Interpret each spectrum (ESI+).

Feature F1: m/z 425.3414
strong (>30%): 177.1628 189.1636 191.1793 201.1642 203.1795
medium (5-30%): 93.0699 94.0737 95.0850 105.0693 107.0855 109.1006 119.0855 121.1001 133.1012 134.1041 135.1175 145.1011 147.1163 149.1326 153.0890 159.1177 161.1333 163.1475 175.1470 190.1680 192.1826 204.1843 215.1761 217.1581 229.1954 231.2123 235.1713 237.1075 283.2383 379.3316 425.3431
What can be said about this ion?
Composition C29H45O2+; not identified further. Class: Prenol lipids. (p = 1.00). Eluted at 441 s.
Assigned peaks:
- 93.0699: C7H9+
- 95.0850: C7H11+
- 105.0693: C8H9+
- 107.0855: C8H11+
- 109.1006: C8H13+
- 119.0855: C9H11+
- 121.1001: C9H13+
- 133.1012: C10H13+
- 145.1011: C11H13+
- 147.1163: C11H15+
- 149.1326: C11H17+
- 163.1475: C12H19+
- 175.1470: C13H19+
- 177.1628: C13H21+
- 189.1636: C14H21+
- 191.1793: C14H23+
- 201.1642: C15H21+
- 203.1795: C15H23+
- 217.1581: C15H21O+
- 229.1954: C17H25+
- 425.3431: precursor

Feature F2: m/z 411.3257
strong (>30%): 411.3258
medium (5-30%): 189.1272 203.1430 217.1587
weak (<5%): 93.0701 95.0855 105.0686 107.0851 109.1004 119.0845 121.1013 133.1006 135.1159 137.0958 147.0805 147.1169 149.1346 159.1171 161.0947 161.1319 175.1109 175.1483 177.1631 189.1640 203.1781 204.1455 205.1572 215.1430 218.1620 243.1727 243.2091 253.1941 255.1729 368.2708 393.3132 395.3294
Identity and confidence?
Composition C28H43O2+; not identified further. (p = 0.99). Eluted at 446 s.
Assigned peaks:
- 93.0701: C7H9+
- 95.0855: C7H11+
- 105.0686: C8H9+
- 107.0851: C8H11+
- 109.1004: C8H13+
- 119.0845: C9H11+
- 121.1013: C9H13+
- 133.1006: C10H13+
- 137.0958: C9H13O+
- 147.0805: C10H11O+
- 147.1169: C11H15+
- 159.1171: C12H15+
- 161.1319: C12H17+
- 175.1109: C12H15O+
- 175.1483: C13H19+
- 177.1631: C13H21+
- 189.1272: C13H17O+
- 189.1640: C14H21+
- 203.1430: C14H19O+
- 203.1781: C15H23+
- 215.1430: C15H19O+
- 217.1587: C15H21O+
- 243.1727: C17H23O+
- 243.2091: C18H27+
- 253.1941: C19H25+
- 255.1729: C18H23O+
- 368.2708: C25H36O2+•
- 411.3258: precursor

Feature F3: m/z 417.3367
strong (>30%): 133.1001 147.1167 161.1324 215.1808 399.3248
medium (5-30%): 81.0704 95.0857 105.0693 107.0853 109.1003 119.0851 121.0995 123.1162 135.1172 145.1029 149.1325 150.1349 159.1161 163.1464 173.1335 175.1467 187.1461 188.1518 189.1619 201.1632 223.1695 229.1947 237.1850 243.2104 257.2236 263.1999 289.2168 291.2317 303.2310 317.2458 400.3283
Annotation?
Composition C27H45O3+; not identified further. Class: Steroids and steroid derivatives. (p = 1.00). Eluted at 416 s.
Assigned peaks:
- 81.0704: C6H9+
- 95.0857: C7H11+
- 105.0693: C8H9+
- 107.0853: C8H11+
- 109.1003: C8H13+
- 119.0851: C9H11+
- 123.1162: C9H15+
- 133.1001: C10H13+
- 135.1172: C10H15+
- 147.1167: C11H15+
- 149.1325: C11H17+
- 159.1161: C12H15+
- 161.1324: C12H17+
- 175.1467: C13H19+
- 201.1632: C15H21+
- 223.1695: C14H23O2+
- 229.1947: C17H25+
- 237.1850: C15H25O2+
- 243.2104: C18H27+
- 263.1999: C17H27O2+
- 289.2168: C19H29O2+
- 291.2317: C19H31O2+
- 303.2310: C20H31O2+
- 317.2458: C21H33O2+
- 399.3248: C27H43O2+ (H2O lost)

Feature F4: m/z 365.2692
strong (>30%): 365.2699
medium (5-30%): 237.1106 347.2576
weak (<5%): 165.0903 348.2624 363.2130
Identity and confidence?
Tentative composition C22H37O4+. (p = 0.89). Eluted at 399 s.
Possible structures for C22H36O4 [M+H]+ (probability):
- 2,4-dihydroxy-6-pentadecylbenzoic acid, CCCCCCCCCCCCCCCc1cc(O)cc(O)c1C(=O)O (0.24)
- something else (0.76)
Assigned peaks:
- 165.0903: C10H13O2+
- 237.1106: C13H17O4+
- 347.2576: C22H35O3+ (H2O lost)
- 365.2699: precursor

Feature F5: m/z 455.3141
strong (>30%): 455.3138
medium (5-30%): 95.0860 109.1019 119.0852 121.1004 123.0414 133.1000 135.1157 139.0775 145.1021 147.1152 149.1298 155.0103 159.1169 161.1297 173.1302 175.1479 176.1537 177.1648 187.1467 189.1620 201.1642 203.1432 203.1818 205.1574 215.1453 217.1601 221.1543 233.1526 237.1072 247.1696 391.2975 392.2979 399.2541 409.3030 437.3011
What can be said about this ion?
Composition C27H44NaO4+; not identified further. This ion alone may not settle the call. (p = 0.94). Eluted at 397 s.
Assigned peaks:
- 95.0860: C7H11+
- 109.1019: C8H13+
- 119.0852: C9H11+
- 121.1004: C9H13+
- 123.0414: C5H8NaO2+
- 133.1000: C10H13+
- 135.1157: C10H15+
- 159.1169: C12H15+
- 175.1479: C13H19+
- 187.1467: C14H19+
- 201.1642: C15H21+
- 203.1432: C14H19O+
- 205.1574: C14H21O+
- 233.1526: C15H21O2+
- 247.1696: C16H23O2+
- 391.2975: C26H40NaO+ (CH2O2 + H2O lost)
- 437.3011: C27H42NaO3+ (H2O lost)
- 455.3138: precursor

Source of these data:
Source: Ceratotherium simum simum
Acquired on: maXis
Preparation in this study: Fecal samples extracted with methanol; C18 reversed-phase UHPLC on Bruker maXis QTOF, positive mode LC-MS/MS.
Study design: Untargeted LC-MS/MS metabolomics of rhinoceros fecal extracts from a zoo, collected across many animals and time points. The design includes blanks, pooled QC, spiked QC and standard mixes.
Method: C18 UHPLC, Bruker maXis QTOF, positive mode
Extract: methanol
Material: feces
Dataset: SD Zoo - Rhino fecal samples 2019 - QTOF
